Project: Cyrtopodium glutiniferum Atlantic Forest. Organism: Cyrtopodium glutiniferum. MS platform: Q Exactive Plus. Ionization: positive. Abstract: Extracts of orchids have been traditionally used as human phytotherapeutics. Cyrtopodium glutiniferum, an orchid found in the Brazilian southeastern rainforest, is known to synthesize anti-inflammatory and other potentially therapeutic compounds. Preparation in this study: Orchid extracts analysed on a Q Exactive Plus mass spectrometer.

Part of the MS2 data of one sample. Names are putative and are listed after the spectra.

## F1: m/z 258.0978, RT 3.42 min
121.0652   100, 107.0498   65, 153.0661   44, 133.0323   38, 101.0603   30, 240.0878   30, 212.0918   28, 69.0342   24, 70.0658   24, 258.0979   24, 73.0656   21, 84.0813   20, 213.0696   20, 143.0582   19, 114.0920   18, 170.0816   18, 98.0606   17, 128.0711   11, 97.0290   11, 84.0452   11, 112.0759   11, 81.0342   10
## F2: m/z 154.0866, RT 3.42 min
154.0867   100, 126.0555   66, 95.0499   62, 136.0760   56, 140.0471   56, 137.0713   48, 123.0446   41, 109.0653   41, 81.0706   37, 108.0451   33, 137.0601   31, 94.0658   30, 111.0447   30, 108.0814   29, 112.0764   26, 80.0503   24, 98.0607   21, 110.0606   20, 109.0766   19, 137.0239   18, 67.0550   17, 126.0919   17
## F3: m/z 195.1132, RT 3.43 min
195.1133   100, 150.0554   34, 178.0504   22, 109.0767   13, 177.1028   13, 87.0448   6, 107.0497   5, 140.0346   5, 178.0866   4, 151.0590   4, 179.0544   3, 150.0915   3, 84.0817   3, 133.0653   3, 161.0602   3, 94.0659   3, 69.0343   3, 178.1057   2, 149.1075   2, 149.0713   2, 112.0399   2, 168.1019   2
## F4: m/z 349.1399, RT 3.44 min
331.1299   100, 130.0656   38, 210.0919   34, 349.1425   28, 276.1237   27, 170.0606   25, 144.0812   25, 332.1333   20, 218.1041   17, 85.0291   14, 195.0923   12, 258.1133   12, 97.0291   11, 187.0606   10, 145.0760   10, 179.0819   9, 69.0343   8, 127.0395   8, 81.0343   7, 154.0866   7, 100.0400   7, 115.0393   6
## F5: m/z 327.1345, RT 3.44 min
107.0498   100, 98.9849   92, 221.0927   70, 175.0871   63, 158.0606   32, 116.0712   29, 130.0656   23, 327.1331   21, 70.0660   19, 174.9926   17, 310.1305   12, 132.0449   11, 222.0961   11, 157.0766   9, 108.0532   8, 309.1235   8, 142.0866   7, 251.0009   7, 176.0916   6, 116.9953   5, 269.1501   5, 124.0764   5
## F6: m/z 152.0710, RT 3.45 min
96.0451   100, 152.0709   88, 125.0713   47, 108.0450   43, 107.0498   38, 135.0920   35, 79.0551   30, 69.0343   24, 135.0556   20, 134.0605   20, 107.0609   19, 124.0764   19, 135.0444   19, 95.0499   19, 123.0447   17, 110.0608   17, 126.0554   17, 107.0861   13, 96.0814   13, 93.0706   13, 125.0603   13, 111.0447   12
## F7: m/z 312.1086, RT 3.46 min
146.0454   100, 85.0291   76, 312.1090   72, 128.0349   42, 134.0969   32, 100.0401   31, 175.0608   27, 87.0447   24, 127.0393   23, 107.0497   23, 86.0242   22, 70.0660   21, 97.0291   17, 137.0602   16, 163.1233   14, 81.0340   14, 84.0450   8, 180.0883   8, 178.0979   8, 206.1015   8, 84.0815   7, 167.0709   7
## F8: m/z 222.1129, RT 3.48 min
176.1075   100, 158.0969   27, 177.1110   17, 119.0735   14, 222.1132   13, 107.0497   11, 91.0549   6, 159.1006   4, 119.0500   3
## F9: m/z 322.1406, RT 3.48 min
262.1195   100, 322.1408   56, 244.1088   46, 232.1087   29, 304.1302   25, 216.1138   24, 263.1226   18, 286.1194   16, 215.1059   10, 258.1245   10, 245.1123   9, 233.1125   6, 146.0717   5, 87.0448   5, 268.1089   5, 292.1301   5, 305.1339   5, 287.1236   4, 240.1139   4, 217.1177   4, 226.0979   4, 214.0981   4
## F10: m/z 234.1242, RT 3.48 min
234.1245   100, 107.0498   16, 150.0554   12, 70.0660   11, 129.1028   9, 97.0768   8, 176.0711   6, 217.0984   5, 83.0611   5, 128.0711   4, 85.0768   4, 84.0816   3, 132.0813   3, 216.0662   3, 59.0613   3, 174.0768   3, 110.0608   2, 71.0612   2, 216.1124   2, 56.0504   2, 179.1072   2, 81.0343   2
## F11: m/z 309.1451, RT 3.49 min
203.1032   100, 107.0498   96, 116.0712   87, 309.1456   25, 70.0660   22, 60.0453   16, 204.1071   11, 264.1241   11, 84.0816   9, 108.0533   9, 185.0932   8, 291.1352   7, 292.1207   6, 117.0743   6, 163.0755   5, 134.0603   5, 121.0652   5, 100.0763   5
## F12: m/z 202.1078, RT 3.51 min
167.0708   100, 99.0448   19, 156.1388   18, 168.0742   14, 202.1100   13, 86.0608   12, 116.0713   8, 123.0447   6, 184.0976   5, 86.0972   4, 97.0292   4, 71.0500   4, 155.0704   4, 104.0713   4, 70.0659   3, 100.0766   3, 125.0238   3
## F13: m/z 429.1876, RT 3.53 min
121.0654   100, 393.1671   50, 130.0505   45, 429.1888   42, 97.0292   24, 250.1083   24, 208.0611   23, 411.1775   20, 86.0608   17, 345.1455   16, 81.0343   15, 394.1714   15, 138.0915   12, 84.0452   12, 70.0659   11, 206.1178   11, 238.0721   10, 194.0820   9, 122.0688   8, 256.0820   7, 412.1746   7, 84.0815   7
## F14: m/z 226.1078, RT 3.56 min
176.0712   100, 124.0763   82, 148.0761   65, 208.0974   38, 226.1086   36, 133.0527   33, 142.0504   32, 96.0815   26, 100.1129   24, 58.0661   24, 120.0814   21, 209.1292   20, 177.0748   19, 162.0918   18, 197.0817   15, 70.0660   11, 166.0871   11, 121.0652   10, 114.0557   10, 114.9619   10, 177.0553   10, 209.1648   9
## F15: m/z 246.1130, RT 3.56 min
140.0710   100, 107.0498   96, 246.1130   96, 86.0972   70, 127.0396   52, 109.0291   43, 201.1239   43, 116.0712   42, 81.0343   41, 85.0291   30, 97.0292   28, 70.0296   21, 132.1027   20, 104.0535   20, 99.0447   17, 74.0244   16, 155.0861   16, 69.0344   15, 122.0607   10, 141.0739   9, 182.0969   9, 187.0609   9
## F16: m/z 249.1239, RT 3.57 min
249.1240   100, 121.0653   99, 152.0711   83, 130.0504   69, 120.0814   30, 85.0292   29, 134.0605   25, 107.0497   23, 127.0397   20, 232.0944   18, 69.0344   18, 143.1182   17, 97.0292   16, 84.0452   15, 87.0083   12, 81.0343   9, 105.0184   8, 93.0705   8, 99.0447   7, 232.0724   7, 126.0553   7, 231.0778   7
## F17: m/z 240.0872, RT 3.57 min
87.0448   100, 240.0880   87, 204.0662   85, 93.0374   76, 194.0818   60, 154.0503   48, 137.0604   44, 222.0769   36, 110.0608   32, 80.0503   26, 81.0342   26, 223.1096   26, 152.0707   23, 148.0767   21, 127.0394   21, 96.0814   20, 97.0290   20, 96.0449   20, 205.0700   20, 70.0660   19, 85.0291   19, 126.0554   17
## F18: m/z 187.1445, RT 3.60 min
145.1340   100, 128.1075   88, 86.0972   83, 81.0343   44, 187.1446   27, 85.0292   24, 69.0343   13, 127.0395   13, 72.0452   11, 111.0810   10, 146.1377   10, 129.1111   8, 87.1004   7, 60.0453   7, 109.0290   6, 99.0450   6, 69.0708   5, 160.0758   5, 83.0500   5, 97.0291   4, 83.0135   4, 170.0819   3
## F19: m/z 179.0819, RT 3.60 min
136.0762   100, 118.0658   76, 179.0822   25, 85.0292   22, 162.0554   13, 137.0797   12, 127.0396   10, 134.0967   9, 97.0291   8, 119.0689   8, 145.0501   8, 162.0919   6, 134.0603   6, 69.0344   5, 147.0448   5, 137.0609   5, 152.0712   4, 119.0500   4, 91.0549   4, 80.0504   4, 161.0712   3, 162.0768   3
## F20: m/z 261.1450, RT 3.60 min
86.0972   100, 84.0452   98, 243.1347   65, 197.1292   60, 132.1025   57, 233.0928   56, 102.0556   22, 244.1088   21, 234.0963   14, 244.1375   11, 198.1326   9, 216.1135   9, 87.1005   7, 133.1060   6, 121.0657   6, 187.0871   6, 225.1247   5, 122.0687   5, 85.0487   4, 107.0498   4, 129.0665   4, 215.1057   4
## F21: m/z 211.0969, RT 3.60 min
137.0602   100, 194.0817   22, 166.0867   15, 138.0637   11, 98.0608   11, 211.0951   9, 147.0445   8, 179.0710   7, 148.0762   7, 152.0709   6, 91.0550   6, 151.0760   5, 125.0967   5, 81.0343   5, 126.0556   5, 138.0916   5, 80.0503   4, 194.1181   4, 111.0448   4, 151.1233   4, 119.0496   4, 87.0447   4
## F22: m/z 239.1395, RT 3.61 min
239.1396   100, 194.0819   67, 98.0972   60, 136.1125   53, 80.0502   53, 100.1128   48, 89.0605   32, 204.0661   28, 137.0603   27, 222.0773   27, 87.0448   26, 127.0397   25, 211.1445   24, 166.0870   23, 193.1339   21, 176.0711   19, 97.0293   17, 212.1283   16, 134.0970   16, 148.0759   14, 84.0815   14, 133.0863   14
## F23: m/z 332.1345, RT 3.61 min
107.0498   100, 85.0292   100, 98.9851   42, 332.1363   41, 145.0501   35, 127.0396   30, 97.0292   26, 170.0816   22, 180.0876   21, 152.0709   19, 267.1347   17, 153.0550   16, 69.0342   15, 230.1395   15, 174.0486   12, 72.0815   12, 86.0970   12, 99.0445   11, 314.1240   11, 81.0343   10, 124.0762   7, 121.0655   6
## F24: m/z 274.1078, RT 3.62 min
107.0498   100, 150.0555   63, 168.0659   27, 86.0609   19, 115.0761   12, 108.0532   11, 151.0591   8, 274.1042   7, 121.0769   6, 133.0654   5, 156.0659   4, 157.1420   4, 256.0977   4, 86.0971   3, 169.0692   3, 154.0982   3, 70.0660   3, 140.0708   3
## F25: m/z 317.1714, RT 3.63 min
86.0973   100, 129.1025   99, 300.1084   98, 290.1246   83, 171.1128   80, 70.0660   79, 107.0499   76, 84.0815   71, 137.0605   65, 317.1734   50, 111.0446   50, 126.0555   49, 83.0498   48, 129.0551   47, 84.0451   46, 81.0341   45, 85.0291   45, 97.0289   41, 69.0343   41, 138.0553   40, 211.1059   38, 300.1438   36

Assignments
F1 (258.0978): Composition C11H16NO6+; not identified further.
Fragment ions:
- 69.0342 C4H5O+
- 70.0658 C4H8N+
- 73.0656 C4H9O+
- 81.0342 C5H5O+
- 84.0452 C4H6NO+
- 84.0813 C5H10N+
- 97.0290 C5H5O2+
- 98.0606 C5H8NO+
- 101.0603 C5H9O2+
- 107.0498 C7H7O+
- 112.0759 C6H10NO+
- 114.0920 C6H12NO+
- 121.0652 C8H9O+
- 128.0711 C6H10NO2+
- 170.0816 C8H12NO3+ (loss of C3H4O3)
- 240.0878 C11H14NO5+ (loss of H2O)
- 258.0979 C11H16NO6+ precursor
F2 (154.0866): Composition C8H12NO2+; not identified further. (p = 0.98).
Fragment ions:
- 67.0550 C5H7+ (loss of C3H5NO2)
- 80.0503 C5H6N+ (loss of C3H6O2)
- 81.0706 C6H9+ (loss of C2H3NO2)
- 94.0658 C6H8N+ (loss of C2H4O2)
- 95.0499 C6H7O+ (loss of C2H5NO)
- 98.0607 C5H8NO+ (loss of C3H4O)
- 108.0451 C6H6NO+ (loss of C2H6O)
- 108.0814 C7H10N+ (loss of CH2O2)
- 109.0653 C7H9O+ (loss of CH3NO)
- 110.0606 C6H8NO+ (loss of C2H4O)
- 111.0447 C6H7O2+ (loss of C2H5N)
- 112.0764 C6H10NO+ (loss of C2H2O)
- 123.0446 C7H7O2+ (loss of CH5N)
- 126.0555 C6H8NO2+ (loss of C2H4)
- 126.0919 C7H12NO+ (loss of CO)
- 136.0760 C8H10NO+ (loss of H2O)
- 137.0601 C8H9O2+ (loss of NH3)
- 154.0867 C8H12NO2+ precursor
F3 (195.1132): C10H15N2O2+; most likely C10H14N2O2 as [M+H]+. No structure assigned.
Fragment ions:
- 69.0343 C4H5O+
- 84.0817 C5H10N+
- 87.0448 C4H7O2+
- 94.0659 C6H8N+
- 107.0497 C7H7O+ (loss of C3H8N2O)
- 109.0767 C6H9N2+ (loss of C4H6O2)
- 112.0399 C5H6NO2+ (loss of C5H9N)
- 133.0653 C9H9O+ (loss of CH6N2O)
- 149.0713 C8H9N2O+ (loss of C2H6O)
- 149.1075 C9H13N2+ (loss of CH2O2)
- 150.0554 C8H8NO2+ (loss of C2H7N)
- 150.0915 C9H12NO+ (loss of CH3NO)
- 168.1019 C9H14NO2+ (loss of HCN)
- 177.1028 C10H13N2O+ (loss of H2O)
- 178.0866 C10H12NO2+ (loss of NH3)
- 195.1133 C10H15N2O2+ precursor
F4 (349.1399): C17H21N2O6+; most likely C17H20N2O6 as [M+H]+. No structure assigned.
Fragment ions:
- 69.0343 C4H5O+
- 81.0343 C5H5O+
- 85.0291 C4H5O2+
- 97.0291 C5H5O2+
- 100.0400 C4H6NO2+
- 115.0393 C5H7O3+
- 127.0395 C6H7O3+
- 130.0656 C9H8N+
- 144.0812 C10H10N+
- 145.0760 C9H9N2+
- 154.0866 C8H12NO2+
- 170.0606 C11H8NO+
- 179.0819 C9H11N2O2+
- 187.0606 C8H11O5+
- 195.0923 C13H11N2+
- 210.0919 C14H12NO+
- 218.1041 C9H16NO5+
- 258.1133 C15H16NO3+ (loss of C2H5NO3)
- 276.1237 C15H18NO4+ (loss of C2H3NO2)
- 331.1299 C17H19N2O5+ (loss of H2O)
- 349.1425 C17H21N2O6+ precursor
Candidates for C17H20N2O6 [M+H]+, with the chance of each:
- 0.12 O=CC(O)C(O)CC(O)C1NC(C(=O)O)Cc2c1[nH]c1ccccc21 (in silico)
- 0.88 other
F5 (327.1345): C18H19N2O4+; most likely C18H18N2O4 as [M+H]+. No structure assigned.
Fragment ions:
- 70.0660 C4H8N+
- 107.0498 C7H7O+
- 116.0712 C5H10NO2+
- 124.0764 C7H10NO+
- 130.0656 C9H8N+
- 132.0449 C8H6NO+
- 142.0866 C7H12NO2+
- 157.0766 C10H9N2+
- 158.0606 C10H8NO+
- 175.0871 C10H11N2O+
- 221.0927 C11H13N2O3+
- 327.1331 C18H19N2O4+ precursor
F6 (152.0710): Composition C8H10NO2+; not identified further.
Fragment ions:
- 69.0343 C4H5O+ (loss of C4H5NO)
- 79.0551 C6H7+ (loss of C2H3NO2)
- 93.0706 C7H9+ (loss of CHNO2)
- 95.0499 C6H7O+ (loss of C2H3NO)
- 96.0451 C5H6NO+ (loss of C3H4O)
- 96.0814 C6H10N+ (loss of C2O2)
- 107.0498 C7H7O+ (loss of CH3NO)
- 108.0450 C6H6NO+ (loss of C2H4O)
- 110.0608 C6H8NO+ (loss of C2H2O)
- 111.0447 C6H7O2+ (loss of C2H3N)
- 123.0447 C7H7O2+ (loss of CH3N)
- 124.0764 C7H10NO+ (loss of CO)
- 125.0603 C7H9O2+ (loss of HCN)
- 126.0554 C6H8NO2+ (loss of C2H2)
- 134.0605 C8H8NO+ (loss of H2O)
- 135.0444 C8H7O2+ (loss of NH3)
- 152.0709 C8H10NO2+ precursor
F7 (312.1086): Composition C14H18NO7+; not identified further.
Fragment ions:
- 70.0660 C4H8N+
- 81.0340 C5H5O+
- 84.0450 C4H6NO+
- 84.0815 C5H10N+
- 85.0291 C4H5O2+
- 86.0242 C3H4NO2+
- 87.0447 C4H7O2+
- 97.0291 C5H5O2+
- 100.0401 C4H6NO2+
- 107.0497 C7H7O+
- 127.0393 C6H7O3+
- 128.0349 C5H6NO3+
- 134.0969 C9H12N+
- 137.0602 C8H9O2+
- 146.0454 C5H8NO4+
- 167.0709 C9H11O3+
- 175.0608 C7H11O5+
- 180.0883 C6H14NO5+
- 312.1090 C14H18NO7+ precursor
F8 (222.1129): Composition C12H16NO3+; not identified further. (p = 1.00).
Fragment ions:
- 91.0549 C7H7+
- 107.0497 C7H7O+
- 119.0735 C8H9N+•
- 158.0969 C11H12N+ (loss of CH2O2 + H2O)
- 176.1075 C11H14NO+ (loss of CH2O2)
- 222.1132 C12H16NO3+ precursor
F9 (322.1406): C15H20N3O5+; most likely C15H19N3O5 as [M+H]+. No structure assigned.
Fragment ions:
- 87.0448 C4H7O2+
- 146.0717 C8H8N3+
- 215.1059 C12H13N3O+•
- 216.1138 C12H14N3O+
- 232.1087 C12H14N3O2+ (loss of C3H6O3)
- 240.1139 C14H14N3O+ (loss of CH6O4)
- 244.1088 C13H14N3O2+ (loss of C2H6O3)
- 258.1245 C14H16N3O2+ (loss of CH2O2 + H2O)
- 262.1195 C13H16N3O3+ (loss of C2H4O2)
- 268.1089 C15H14N3O2+ (loss of 3 H2O)
- 286.1194 C15H16N3O3+ (loss of 2 H2O)
- 292.1301 C14H18N3O4+ (loss of CH2O)
- 304.1302 C15H18N3O4+ (loss of H2O)
- 322.1408 C15H20N3O5+ precursor
F10 (234.1242): Composition C12H16N3O2+; not identified further. (p = 0.94).
Fragment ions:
- 56.0504 C3H6N+
- 59.0613 C2H7N2+
- 70.0660 C4H8N+
- 71.0612 C3H7N2+
- 81.0343 C5H5O+
- 83.0611 C4H7N2+
- 84.0816 C5H10N+
- 85.0768 C4H9N2+
- 97.0768 C5H9N2+
- 107.0498 C7H7O+
- 110.0608 C6H8NO+
- 128.0711 C6H10NO2+
- 129.1028 C6H13N2O+
- 132.0813 C9H10N+
- 150.0554 C8H8NO2+ (loss of C4H8N2)
- 176.0711 C10H10NO2+ (loss of C2H6N2)
- 179.1072 C11H15O2+ (loss of CHN3)
- 217.0984 C12H13N2O2+ (loss of NH3)
- 234.1245 C12H16N3O2+ precursor
F11 (309.1451): C15H21N2O5+; most likely C15H20N2O5 as [M+H]+. No structure assigned. (p = 0.99).
Fragment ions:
- 60.0453 C2H6NO+
- 70.0660 C4H8N+
- 84.0816 C5H10N+
- 100.0763 C5H10NO+
- 107.0498 C7H7O+
- 116.0712 C5H10NO2+
- 121.0652 C8H9O+
- 134.0603 C8H8NO+
- 163.0755 C10H11O2+
- 185.0932 C8H13N2O3+
- 203.1032 C8H15N2O4+
- 264.1241 C14H18NO4+ (loss of CH3NO)
- 291.1352 C15H19N2O4+ (loss of H2O)
- 309.1456 C15H21N2O5+ precursor
Candidates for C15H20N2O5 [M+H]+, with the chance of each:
- 0.11 O=C(O)C1CCCN1C(=O)C(CO)NCc1ccccc1O (in silico)
- 0.89 other
F12 (202.1078): Composition C9H16NO4+; not identified further. (p = 0.99).
Fragment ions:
- 99.0448 C5H7O2+
- 123.0447 C7H7O2+ (loss of C2H9NO2)
- 167.0708 C9H11O3+ (loss of H2O + NH3)
- 184.0976 C9H14NO3+ (loss of H2O)
- 202.1100 C9H16NO4+ precursor
F13 (429.1876): C19H29N2O9+; most likely C19H28N2O9 as [M+H]+. No structure assigned. (p = 0.97).
Fragment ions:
- 70.0659 C4H8N+
- 81.0343 C5H5O+
- 84.0452 C4H6NO+
- 84.0815 C5H10N+
- 86.0608 C4H8NO+
- 97.0292 C5H5O2+
- 121.0654 C8H9O+
- 130.0505 C5H8NO3+
- 138.0915 C8H12NO+
- 194.0820 C10H12NO3+
- 206.1178 C12H16NO2+
- 208.0611 C10H10NO4+
- 238.0721 C11H12NO5+
- 250.1083 C13H16NO4+
- 256.0820 C11H14NO6+
- 345.1455 C18H21N2O5+ (loss of CH8O4)
- 393.1671 C19H25N2O7+ (loss of 2 H2O)
- 411.1775 C19H27N2O8+ (loss of H2O)
- 429.1888 C19H29N2O9+ precursor
F14 (226.1078): C11H16NO4+; most likely C11H15NO4 as [M+H]+. No structure assigned. (p = 0.88).
Fragment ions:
- 58.0661 C3H8N+
- 70.0660 C4H8N+
- 96.0815 C6H10N+
- 114.0557 C5H8NO2+
- 120.0814 C8H10N+
- 121.0652 C8H9O+
- 124.0763 C7H10NO+
- 133.0527 C8H7NO+•
- 142.0504 C6H8NO3+ (loss of C5H8O)
- 148.0761 C9H10NO+ (loss of C2H6O3)
- 162.0918 C10H12NO+ (loss of CH2O2 + H2O)
- 166.0871 C9H12NO2+ (loss of C2H4O2)
- 176.0712 C10H10NO2+ (loss of CH6O2)
- 177.0553 C10H9O3+ (loss of CH7NO)
- 197.0817 C10H13O4+ (loss of CH3N)
- 208.0974 C11H14NO3+ (loss of H2O)
- 226.1086 C11H16NO4+ precursor
F15 (246.1130): Composition C14H16NO3+; not identified further. (p = 0.97).
Fragment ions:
- 69.0344 C4H5O+
- 70.0296 C3H4NO+
- 74.0244 C2H4NO2+
- 81.0343 C5H5O+
- 85.0291 C4H5O2+
- 97.0292 C5H5O2+
- 99.0447 C5H7O2+
- 107.0498 C7H7O+
- 109.0291 C6H5O2+
- 116.0712 C5H10NO2+
- 122.0607 C7H8NO+
- 127.0396 C6H7O3+
- 140.0710 C7H10NO2+
- 155.0861 C12H11+ (loss of C2H5NO3)
- 182.0969 C13H12N+ (loss of CH2O2 + H2O)
- 246.1130 C14H16NO3+ precursor
F16 (249.1239): Tentative composition C13H17N2O3+.
Fragment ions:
- 69.0344 C4H5O+
- 81.0343 C5H5O+
- 84.0452 C4H6NO+
- 85.0292 C4H5O2+
- 87.0083 C3H3O3+
- 93.0705 C7H9+
- 97.0292 C5H5O2+
- 99.0447 C5H7O2+
- 107.0497 C7H7O+
- 120.0814 C8H10N+
- 121.0653 C8H9O+
- 126.0553 C6H8NO2+
- 127.0397 C6H7O3+
- 130.0504 C5H8NO3+
- 134.0605 C8H8NO+
- 152.0711 C8H10NO2+ (loss of C5H7NO)
- 249.1240 C13H17N2O3+ precursor
F17 (240.0872): Composition C11H14NO5+; not identified further.
Fragment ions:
- 70.0660 C4H8N+
- 80.0503 C5H6N+
- 81.0342 C5H5O+
- 85.0291 C4H5O2+
- 87.0448 C4H7O2+
- 96.0449 C5H6NO+
- 96.0814 C6H10N+
- 97.0290 C5H5O2+
- 110.0608 C6H8NO+
- 126.0554 C6H8NO2+
- 127.0394 C6H7O3+
- 137.0604 C8H9O2+
- 148.0767 C9H10NO+ (loss of C2H4O4)
- 152.0707 C8H10NO2+ (loss of C3H4O3)
- 154.0503 C7H8NO3+ (loss of C4H6O2)
- 194.0818 C10H12NO3+ (loss of CH2O2)
- 204.0662 C11H10NO3+ (loss of 2 H2O)
- 222.0769 C11H12NO4+ (loss of H2O)
- 240.0880 C11H14NO5+ precursor
F18 (187.1445): C9H19N2O2+; most likely C9H18N2O2 as [M+H]+. No structure assigned. Likely class: Carboxylic acids and derivatives. (p = 0.98).
Fragment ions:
- 60.0453 C2H6NO+
- 69.0343 C4H5O+
- 69.0708 C5H9+
- 72.0452 C3H6NO+
- 81.0343 C5H5O+
- 83.0500 C5H7O+
- 85.0292 C4H5O2+
- 86.0972 C5H12N+
- 99.0450 C5H7O2+ (loss of C4H12N2)
- 111.0810 C7H11O+ (loss of C2H8N2O)
- 128.1075 C7H14NO+ (loss of C2H5NO)
- 145.1340 C7H17N2O+ (loss of C2H2O)
- 187.1446 C9H19N2O2+ precursor
Candidates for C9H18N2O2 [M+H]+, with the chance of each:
- 0.30 N-(5-acetamidopentyl)acetamide, CC(=O)NCCCCCNC(C)=O
- 0.70 other
F19 (179.0819): Composition C9H11N2O2+; not identified further.
Fragment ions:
- 69.0344 C4H5O+
- 85.0292 C4H5O2+ (loss of C5H6N2)
- 97.0291 C5H5O2+ (loss of C4H6N2)
- 118.0658 C8H8N+ (loss of CH3NO2)
- 134.0603 C8H8NO+ (loss of CH3NO)
- 136.0762 C8H10NO+ (loss of HNCO)
- 137.0609 C8H9O2+ (loss of CH2N2)
- 152.0712 C8H10NO2+ (loss of HCN)
- 162.0554 C9H8NO2+ (loss of NH3)
- 179.0822 C9H11N2O2+ precursor
F20 (261.1450): C11H21N2O5+; most likely C11H20N2O5 as [M+H]+. No structure assigned. Likely class: Carboxylic acids and derivatives.
Fragment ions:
- 84.0452 C4H6NO+
- 86.0972 C5H12N+
- 102.0556 C4H8NO2+
- 121.0657 C8H9O+
- 132.1025 C6H14NO2+
- 197.1292 C10H17N2O2+ (loss of CH2O2 + H2O)
- 225.1247 C11H17N2O3+ (loss of 2 H2O)
- 243.1347 C11H19N2O4+ (loss of H2O)
Candidates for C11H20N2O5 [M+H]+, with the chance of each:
- 0.40 glutamylisoleucine, CCC(C)C(NC(=O)C(N)CCC(=O)O)C(=O)O
- 0.03 Glu-Leu, CC(C)CC(NC(=O)C(N)CCC(=O)O)C(=O)O
- 0.03 gamma-Glu-Ile, CCC(C)C(NC(=O)CCC(N)C(=O)O)C(=O)O
- 0.54 other
F21 (211.0969): C11H15O4+; most likely C11H14O4 as [M+H]+. No structure assigned.
Fragment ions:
- 81.0343 C5H5O+
- 91.0550 C7H7+
- 111.0448 C6H7O2+
- 125.0967 C8H13O+ (loss of C3H2O3)
- 137.0602 C8H9O2+ (loss of C3H6O2)
- 147.0445 C9H7O2+ (loss of C2H8O2)
- 151.0760 C9H11O2+ (loss of C2H4O2)
- 179.0710 C10H11O3+ (loss of CH4O)
- 211.0951 C11H15O4+ precursor
Candidates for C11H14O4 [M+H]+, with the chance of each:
- 0.14 COC(=O)CCc1ccc(O)c(OC)c1
- 0.86 other
F22 (239.1395): Tentative composition C12H19N2O3+.
Fragment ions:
- 80.0502 C5H6N+
- 84.0815 C5H10N+
- 87.0448 C4H7O2+
- 97.0293 C5H5O2+
- 98.0972 C6H12N+
- 100.1128 C6H14N+
- 127.0397 C6H7O3+
- 134.0970 C9H12N+
- 136.1125 C9H14N+
- 137.0603 C8H9O2+
- 148.0759 C9H10NO+ (loss of C3H9NO2)
- 166.0870 C9H12NO2+ (loss of C3H7NO)
- 176.0711 C10H10NO2+ (loss of C2H9NO)
- 193.1339 C11H17N2O+ (loss of CH2O2)
- 194.0819 C10H12NO3+ (loss of C2H7N)
- 211.1445 C11H19N2O2+ (loss of CO)
- 212.1283 C11H18NO3+ (loss of HCN)
- 239.1396 C12H19N2O3+ precursor
F23 (332.1345): Composition C14H22NO8+; not identified further. Likely class: Organooxygen compounds. (p = 1.00).
Fragment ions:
- 69.0342 C4H5O+
- 81.0343 C5H5O+
- 85.0292 C4H5O2+
- 97.0292 C5H5O2+
- 99.0445 C5H7O2+
- 107.0498 C7H7O+
- 121.0655 C8H9O+
- 127.0396 C6H7O3+
- 145.0501 C6H9O4+
- 152.0709 C8H10NO2+
- 153.0550 C8H9O3+
- 170.0816 C8H12NO3+
- 180.0876 C6H14NO5+
- 230.1395 C11H20NO4+
- 332.1363 C14H22NO8+ precursor
F24 (274.1078): C15H16NO4+; most likely C15H15NO4 as [M+H]+. No structure assigned. (p = 0.97).
Fragment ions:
- 86.0609 C4H8NO+
- 107.0498 C7H7O+
- 115.0761 C6H11O2+
- 133.0654 C9H9O+
- 150.0555 C8H8NO2+
- 156.0659 C7H10NO3+
- 168.0659 C8H10NO3+
F25 (317.1714): Composition C14H25N2O6+; not identified further.
Fragment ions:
- 69.0343 C4H5O+
- 70.0660 C4H8N+
- 81.0341 C5H5O+
- 83.0498 C5H7O+
- 84.0451 C4H6NO+
- 84.0815 C5H10N+
- 85.0291 C4H5O2+
- 86.0973 C5H12N+
- 97.0289 C5H5O2+
- 107.0499 C7H7O+
- 111.0446 C6H7O2+
- 126.0555 C6H8NO2+
- 129.0551 C6H9O3+
- 129.1025 C6H13N2O+
- 137.0605 C8H9O2+
- 138.0553 C7H8NO2+
- 171.1128 C8H15N2O2+
- 317.1734 C14H25N2O6+ precursor
